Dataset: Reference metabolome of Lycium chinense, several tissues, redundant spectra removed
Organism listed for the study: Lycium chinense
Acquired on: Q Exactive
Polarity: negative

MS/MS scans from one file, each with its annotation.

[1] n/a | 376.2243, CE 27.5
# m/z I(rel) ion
1 59.0138 148 C2H3O2-
2 61.9882 25
3 71.0139 51 C3H3O2-
4 72.0092 52 C2H2NO2-
5 73.0295 22
6 89.0243 34 C3H5O3-
7 91.0554 52 C7H7-
8 99.0452 34 C5H7O2-
9 115.0877 157 C5H11N2O-
10 116.0717 26 C5H10NO2-
11 118.0662 26 C8H8N-
12 129.1035 103 C6H13N2O-
13 130.0874 126 C6H12NO2-
14 147.0453 200 C9H7O2-
15 155.1077 30 C9H15O2-
16 164.0717 590 C9H10NO2-
17 165.0748 33
18 181.1347 26 C10H17N2O-
19 183.1505 29 C10H19N2O-
20 199.0974 23
21 210.1616 34 C11H20N3O-
22 211.1456 70 C11H19N2O2-
23 216.1393 29 C14H18NO-
24 219.1503 95 C13H19N2O-
25 228.1716 408 C11H22N3O2-
26 229.1749 30
27 332.2345 98 C19H30N3O2- loss of CO2
28 376.2240 999 precursor
Interpretation: Ion formula C20H30N3O4-; adduct and structure open. Class: Polypeptides. Estimated probability 1.00.

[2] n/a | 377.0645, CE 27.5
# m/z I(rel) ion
1 59.0139 21
2 135.0452 999 C8H7O2-
3 136.0485 50
4 179.0350 62 C9H7O4-
5 215.0924 31
6 297.0981 52 C14H17O7- loss of CHClO2
7 341.0869 144
8 377.0622 21 precursor
Interpretation: C15H18ClO9-; most likely C15H18O9 as [M+Cl]-. No structure assigned. Estimated probability 0.96.

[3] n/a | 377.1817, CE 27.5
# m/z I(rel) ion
1 59.0138 999 C2H3O2-
2 71.0138 192 C3H3O2-
3 73.0294 45 C3H5O2-
4 85.0296 84 C4H5O2-
5 89.0244 152 C3H5O3-
6 91.0552 33
7 96.0092 47
8 98.0247 45
9 101.0244 170 C4H5O3-
10 113.0245 75 C5H5O3-
11 113.0358 73
12 115.0879 85
13 119.0350 39
14 126.0559 33
15 147.0454 100 C9H7O2-
16 161.0453 70 C6H9O5-
17 164.0716 244
18 191.0560 38
19 195.0771 34
20 211.1204 31
21 215.1283 39
22 219.1501 84
23 224.0930 33
24 257.1290 46
25 341.1084 52
26 343.1308 106
27 360.1566 120
28 377.1816 555 precursor
Interpretation: Ion formula C17H29O9-; adduct and structure open. Estimated probability 0.96.
